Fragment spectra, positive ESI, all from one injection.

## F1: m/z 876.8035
[239.237,3] [247.243,2] [265.253,8] [C18H33O+] [313.275,3] [339.291,5] [C21H39O3+] [549.491,2] [575.506,7] [C37H67O4+] [575.686,3] [577.519,100] [C37H69O4+] [578.530,7] [578.910,8] [579.095,6] [579.278,4] [579.459,6] [C35H63O6+] [579.661,3] [601.618,2] [603.534,92] [C39H71O4+] [605.142,2] [605.536,10] [C38H71NO4+•] [859.779,22] [C55H103O6+ loss of NH3] [874.010,7] [876.803,58] [C55H106NO6+ precursor]
-> Level 3: TG 52:2 | C55H102O6 | [M+NH4]+. It comes off at 10.6 min.

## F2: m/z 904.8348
[265.252,1] [575.503,10] [C37H67O4+] [577.519,29] [C37H69O4+] [579.533,1] [603.535,37] [C39H71O4+] [604.541,1] [605.550,61] [C39H73O4+] [607.567,9] [C39H75O4+] [631.567,34] [C41H75O4+] [633.586,4] [C41H77O4+] [887.803,5] [C57H107O6+ loss of NH3] [901.944,1] [904.833,100] [C57H110NO6+ precursor]
-> triacylglycerol; TG 54:2; C57H106O6; [M+NH4]+. Only the total of carbons and double bonds is known. It comes off at 10.9 min.

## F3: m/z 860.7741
[263.236,1] [339.291,1] [547.473,1] [549.490,1] [C35H65O4+] [561.490,19] [C36H65O4+] [563.505,22] [C36H67O4+] [573.490,2] [C37H65O4+] [575.506,23] [C37H67O4+] [577.518,5] [C37H69O4+] [587.506,21] [C38H67O4+] [589.521,10] [C38H69O4+] [601.522,12] [C39H69O4+] [603.536,3] [C39H71O4+] [825.737,1] [842.837,2] [843.742,5] [C54H99O6+ loss of NH3] [858.028,1] [860.774,100] [C54H102NO6+ precursor]
-> Level 3: TG 51:3 | C54H98O6 | [M+NH4]+. It comes off at 10.4 min.

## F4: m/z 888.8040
[263.237,1] [265.253,1] [339.292,1] [561.490,1] [563.509,1] [575.506,8] [C37H67O4+] [577.518,5] [C37H69O4+] [587.506,1] [589.522,39] [C38H69O4+] [591.536,15] [C38H71O4+] [601.521,12] [C39H69O4+] [603.538,19] [C39H71O4+] [615.537,11] [C40H71O4+] [617.554,3] [C40H73O4+] [629.554,1] [853.771,1] [870.873,1] [871.772,6] [C56H103O6+ loss of NH3] [885.968,1] [888.806,100] [C56H106NO6+ precursor]
-> triacylglycerol; TG 53:3; C56H102O6; [M+NH4]+. It comes off at 10.6 min.

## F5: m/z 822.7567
[211.205,1] [237.221,1] [239.236,3] [265.251,2] [313.274,2] [523.472,57] [C33H63O4+] [547.745,2] [549.487,100] [C35H65O4+] [551.504,55] [C35H67O4+] [577.519,63] [C37H69O4+] [805.731,4] [820.127,3] [822.755,75] [C51H100NO6+ precursor]
-> [M+NH4]+ of TG 48:1, C51H96O6 (rule-based lipid annotation). Sum composition; the individual chains are not resolved. It comes off at 10.4 min.

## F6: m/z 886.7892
[264.267,4] [C18H34N+] [339.291,1] [563.502,3] [C36H67O4+] [573.488,2] [C37H65O4+] [575.505,3] [C37H67O4+] [577.518,4] [C37H69O4+] [586.590,1] [C40H76NO+] [587.502,15] [C38H67O4+] [589.517,15] [C38H69O4+] [591.536,3] [C38H71O4+] [599.508,4] [C39H67O4+] [601.520,13] [C39H69O4+] [603.534,2] [C39H71O4+] [612.607,4] [C42H78NO+] [613.518,6] [C40H69O4+] [615.536,3] [C40H71O4+] [627.539,2] [C41H71O4+] [851.746,1] [C56H99O5+ loss of H2O + NH3] [853.738,1] [868.849,28] [869.755,7] [C56H101O6+ loss of NH3] [886.790,100] [C56H104NO6+ precursor]
-> [M+NH4]+ of TG 53:4, C56H100O6 (rule-based lipid annotation). Sum composition; the individual chains are not resolved. It comes off at 10.4 min.

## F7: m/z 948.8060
[265.253,2] [C18H33O+] [287.237,1] [293.227,1] [311.238,3] [C22H31O+] [313.256,3] [337.273,2] [C21H37O3+] [339.288,6] [C21H39O3+] [575.504,15] [C37H67O4+] [601.520,27] [C39H69O4+] [603.535,38] [C39H71O4+] [623.505,4] [C41H67O4+] [625.520,9] [C41H69O4+] [627.536,19] [C41H71O4+] [629.550,5] [C41H73O4+] [649.520,27] [C43H69O4+] [651.536,12] [C43H71O4+] [675.536,7] [C45H71O4+] [677.550,3] [C45H73O4+] [913.766,3] [C61H101O5+ loss of H2O + NH3] [931.778,28] [C61H103O6+ loss of NH3] [945.772,3] [948.802,100] [C61H106NO6+ precursor]
-> triacylglycerol; TG 58:8; C61H102O6; [M+NH4]+. Sum composition; the individual chains are not resolved. It comes off at 10.3 min.

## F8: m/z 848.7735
[121.101,1] [135.116,1] [219.211,1] [237.221,4] [C16H29O+] [239.237,3] [247.242,2] [265.253,7] [C18H33O+] [311.259,2] [313.275,3] [339.290,3] [547.744,2] [549.488,98] [C35H65O4+] [551.509,5] [573.674,2] [575.503,100] [C37H67O4+] [577.518,93] [C37H69O4+] [603.535,45] [C39H71O4+] [813.738,2] [831.748,21] [C53H99O6+ loss of NH3] [846.066,6] [848.772,83] [C53H102NO6+ precursor]
-> Level 3: TG 50:2 | C53H98O6 | [M+NH4]+. Sum composition; the individual chains are not resolved. It comes off at 10.4 min.

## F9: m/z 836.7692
[184.073,2] [239.234,1] [535.459,1] [537.492,13] [C34H65O4+] [549.489,5] [C35H65O4+] [551.507,8] [C35H67O4+] [563.504,34] [C36H67O4+] [565.517,5] [C36H69O4+] [577.521,15] [C37H69O4+] [591.533,1] [C38H71O4+] [593.561,1] [776.563,1] [819.766,1] [833.970,1] [836.774,100] [C52H102NO6+ precursor]
-> triacylglycerol; TG 49:1; C52H98O6; [M+NH4]+. Only the total of carbons and double bonds is known. It comes off at 10.5 min.

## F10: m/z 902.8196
[135.116,1] [247.242,2] [263.237,1] [265.253,7] [C18H33O+] [339.290,7] [C21H39O3+] [575.505,22] [C37H67O4+] [577.520,18] [C37H69O4+] [601.521,22] [C39H69O4+] [601.604,1] [603.535,100] [C39H71O4+] [604.568,7] [C39H74NO3+] [604.789,1] [604.957,9] [605.157,5] [605.331,12] [605.542,27] [C38H71NO4+•] [629.552,27] [C41H73O4+] [631.568,12] [C41H75O4+] [867.785,4] [885.794,33] [C57H105O6+ loss of NH3] [899.943,6] [902.819,71] [C57H108NO6+ precursor]
-> The ion is C57H108NO6+. Class: Glycerolipids. It comes off at 10.7 min.

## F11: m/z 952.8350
[203.180,1] [269.225,1] [C20H29+] [287.238,1] [C20H31O+] [313.267,1] [339.291,2] [341.290,1] [367.322,1] [C23H43O3+] [577.518,7] [C37H69O4+] [603.535,2] [C39H71O4+] [605.548,4] [C39H73O4+] [625.523,4] [C41H69O4+] [627.536,4] [C41H71O4+] [629.553,7] [C41H73O4+] [631.569,16] [651.535,2] [C43H71O4+] [653.553,9] [C43H73O4+] [655.565,1] [C43H75O4+] [679.570,4] [C45H75O4+] [917.797,1] [C61H105O5+ loss of H2O + NH3] [935.809,12] [C61H107O6+ loss of NH3] [949.802,1] [952.838,100] [C61H110NO6+ precursor]
-> The ion is C61H110NO6+. Class: Glycerolipids. It comes off at 10.7 min.

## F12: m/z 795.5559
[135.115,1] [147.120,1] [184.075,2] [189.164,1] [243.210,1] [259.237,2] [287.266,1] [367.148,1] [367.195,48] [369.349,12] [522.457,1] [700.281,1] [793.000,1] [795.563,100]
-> No annotation. It comes off at 10.5 min.

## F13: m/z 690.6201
[135.117,8] [C10H15+] [147.116,9] [C11H15+] [161.132,11] [C12H17+] [175.148,8] [C13H19+] [189.164,6] [C14H21+] [203.179,7] [C15H23+] [215.180,6] [C16H23+] [233.227,9] [C17H29+] [243.211,12] [C18H27+] [247.243,6] [C18H31+] [257.227,8] [C19H29+] [259.243,9] [C19H31+] [273.258,6] [C20H33+] [287.274,9] [C21H35+] [368.184,6] [369.352,100] [C27H45+] [370.164,13] [370.757,22] [370.904,14] [371.066,7] [673.595,12] [C47H77O2+ loss of NH3] [690.620,14] [C47H80NO2+ precursor]
-> Fragments are those of a cholesteryl ester. Mass fits CE 20:4, C47H76O2, as [M+NH4]+. Double-bond position and branching are not determined. It comes off at 10.6 min.

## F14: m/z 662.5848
[147.118,1] [161.127,2] [161.137,1] [165.156,1] [175.145,3] [219.206,2] [233.225,1] [259.244,2] [287.273,5] [C21H35+] [301.142,1] [365.327,6] [367.342,9] [369.350,100] [C27H45+] [555.265,1] [645.527,2] [662.588,22] [C45H76NO2+ precursor]
-> CE 18:4, C45H72O2, [M+NH4]+; cholesteryl ester by its class-specific fragments. It comes off at 10.4 min.

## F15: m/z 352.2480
[74.098,100] [C4H12N+] [88.114,1] [279.089,1] [352.249,40] [C20H34NO4+ precursor]
-> The ion is C20H34NO4+. It comes off at 10.8 min.

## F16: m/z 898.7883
[203.179,2] [269.226,2] [C20H29+] [287.237,3] [C20H31O+] [313.274,3] [C19H37O3+] [339.290,2] [C21H39O3+] [551.502,6] [C35H67O4+] [575.504,4] [C37H67O4+] [577.521,39] [C37H69O4+] [579.535,1] [597.486,1] [599.506,11] [C39H67O4+] [601.519,3] [C39H69O4+] [603.537,1] [625.521,14] [C41H69O4+] [627.535,1] [863.754,1] [879.746,1] [881.762,11] [C57H101O6+ loss of NH3] [895.917,1] [898.789,100] [C57H104NO6+ precursor]
-> Level 3: TG 54:5 | C57H100O6 | [M+NH4]+. Only the total of carbons and double bonds is known. It comes off at 10.5 min.

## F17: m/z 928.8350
[265.254,1] [289.253,2] [C20H33O+] [291.271,1] [299.274,1] [313.274,1] [317.285,3] [C22H37O+] [339.291,4] [C21H39O3+] [575.507,1] [577.522,22] [C37H69O4+] [599.508,2] [C39H67O4+] [601.522,14] [C39H69O4+] [603.536,28] [C39H71O4+] [605.553,14] [C39H73O4+] [627.537,14] [C41H71O4+] [629.552,42] [C41H73O4+] [631.568,16] [C41H75O4+] [633.582,1] [655.569,20] [C43H75O4+] [893.798,5] [C59H105O5+ loss of H2O + NH3] [911.810,22] [C59H107O6+ loss of NH3] [925.873,2] [928.835,100] [C59H110NO6+ precursor]
-> Lipid: TG 56:4 (C59H106O6, [M+NH4]+). Only the total of carbons and double bonds is known. It comes off at 10.8 min.

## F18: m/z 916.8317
[264.268,1] [C18H34N+] [575.505,1] [C37H67O4+] [589.518,2] [C38H69O4+] [591.535,2] [C38H71O4+] [593.548,1] [601.523,3] [C39H69O4+] [603.532,14] [C39H71O4+] [605.553,1] [612.891,2] [613.895,1] [614.624,2] [C42H80NO+] [615.538,2] [C40H71O4+] [617.552,25] [C40H73O4+] [619.568,5] [C40H75O4+] [629.552,1] [C41H73O4+] [631.568,2] [C41H75O4+] [632.636,1] [643.569,2] [C42H75O4+] [645.574,1] [898.890,16] [899.812,2] [C58H107O6+ loss of NH3] [916.835,100] [C58H110NO6+ precursor]
-> Level 3: TG 55:3 | C58H106O6 | [M+NH4]+. It comes off at 10.8 min.

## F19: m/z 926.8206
[265.253,1] [271.242,2] [C20H31+] [289.253,4] [C20H33O+] [297.259,1] [313.272,1] [315.270,3] [C22H35O+] [339.290,6] [C21H39O3+] [575.506,3] [C37H67O4+] [577.521,24] [C37H69O4+] [599.506,1] [601.520,4] [C39H69O4+] [603.536,40] [C39H71O4+] [605.550,5] [C39H73O4+] [625.522,3] [C41H69O4+] [627.537,36] [C41H71O4+] [629.551,5] [C41H73O4+] [631.569,1] [653.553,21] [C43H73O4+] [891.786,4] [C59H103O5+ loss of H2O + NH3] [909.795,28] [C59H105O6+ loss of NH3] [923.859,2] [926.820,100] [C59H108NO6+ precursor]
-> Lipid: TG 56:5 (C59H104O6, [M+NH4]+). Sum composition; the individual chains are not resolved. It comes off at 10.6 min.

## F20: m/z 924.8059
[203.179,6] [C15H23+] [265.252,4] [C18H33O+] [269.227,8] [C20H29+] [287.237,12] [C20H31O+] [295.242,2] [313.257,6] [337.274,2] [339.289,16] [C21H39O3+] [551.484,2] [575.505,7] [C37H67O4+] [577.519,29] [C37H69O4+] [601.520,21] [C39H69O4+] [603.534,73] [C39H71O4+] [623.506,2] [625.518,57] [C41H69O4+] [627.535,11] [C41H71O4+] [651.535,29] [C43H71O4+] [653.548,2] [889.768,6] [C59H101O5+ loss of H2O + NH3] [907.776,52] [C59H103O6+ loss of NH3] [921.850,5] [924.801,100] [C59H106NO6+ precursor]
-> [M+NH4]+ of TG 56:6, C59H102O6 (rule-based lipid annotation). Sum composition; the individual chains are not resolved. It comes off at 10.4 min.

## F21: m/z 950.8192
[265.251,2] [287.237,1] [295.242,2] [C22H31+] [313.255,4] [C22H33O+] [339.288,7] [C21H39O3+] [575.504,2] [C37H67O4+] [577.520,16] [C37H69O4+] [603.535,41] [C39H71O4+] [605.546,1] [623.503,2] [C41H67O4+] [625.520,7] [C41H69O4+] [627.534,5] [C41H71O4+] [629.553,15] [C41H73O4+] [631.568,4] [C41H75O4+] [649.520,1] [651.536,28] [C43H71O4+] [653.553,2] [C43H73O4+] [677.552,9] [C45H73O4+] [915.776,2] [C61H103O5+ loss of H2O + NH3] [933.795,22] [C61H105O6+ loss of NH3] [947.783,2] [950.819,100] [C61H108NO6+ precursor]
-> Lipid: TG 58:7 (C61H104O6, [M+NH4]+). It comes off at 10.5 min.

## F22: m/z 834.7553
[184.073,1] [535.471,11] [C34H63O4+] [537.487,10] [C34H65O4+] [547.475,1] [C35H63O4+] [549.487,12] [C35H65O4+] [551.508,1] [561.488,25] [C36H65O4+] [563.502,20] [C36H67O4+] [575.503,19] [C37H67O4+] [577.520,6] [C37H69O4+] [589.518,3] [C38H69O4+] [817.729,1] [C52H97O6+ loss of NH3] [834.756,100] [C52H100NO6+ precursor]
-> Lipid: TG 49:2 (C52H96O6, [M+NH4]+). Only the total of carbons and double bonds is known. It comes off at 10.3 min.

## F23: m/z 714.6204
[135.116,7] [C10H15+] [147.116,9] [C11H15+] [149.132,5] [C11H17+] [161.132,10] [C12H17+] [175.148,7] [C13H19+] [189.163,5] [C14H21+] [203.179,6] [C15H23+] [215.179,5] [C16H23+] [229.195,5] [C17H25+] [233.226,8] [C17H29+] [243.211,11] [C18H27+] [247.242,5] [C18H31+] [257.226,7] [C19H29+] [259.242,8] [C19H31+] [273.258,5] [C20H33+] [287.273,8] [C21H35+] [368.183,5] [369.351,100] [C27H45+] [370.757,8] [370.902,6] [697.594,11] [C49H77O2+ loss of NH3] [714.619,17] [C49H80NO2+ precursor]
-> cholesteryl ester; CE 22:6; C49H76O2; [M+NH4]+. The chain is known only by its carbons and double bonds. It comes off at 10.5 min.

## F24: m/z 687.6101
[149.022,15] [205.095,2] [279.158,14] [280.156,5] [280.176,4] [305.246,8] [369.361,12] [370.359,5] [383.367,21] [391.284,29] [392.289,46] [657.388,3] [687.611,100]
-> No annotation. It comes off at 10.7 min.

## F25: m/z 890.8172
[563.504,1] [575.504,2] [C37H67O4+] [577.519,17] [C37H69O4+] [589.521,3] [C38H69O4+] [591.536,31] [C38H71O4+] [593.550,3] [C38H73O4+] [603.536,12] [C39H71O4+] [605.550,2] [C39H73O4+] [617.552,19] [C40H73O4+] [619.567,1] [631.565,1] [873.796,2] [C56H105O6+ loss of NH3] [890.820,100] [C56H108NO6+ precursor]
-> Level 3: TG 53:2 | C56H104O6 | [M+NH4]+. It comes off at 10.8 min.

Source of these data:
Organism or sample type: Mus musculus
Study design: Male C57BL6 mice were fed control or high-fat diet, some given streptozotocin, and some switched back from high-fat to control chow (diet reversal). Plasma, sciatic nerve and dorsal root ganglia were collected at 16 or 24 weeks of age to study effects on neuropathy by lipidomics.
Time: 24 weeks of age
Strain: C57BL/6
Treatment: high-fat diet, diet reversed to control
Material: plasma
Project: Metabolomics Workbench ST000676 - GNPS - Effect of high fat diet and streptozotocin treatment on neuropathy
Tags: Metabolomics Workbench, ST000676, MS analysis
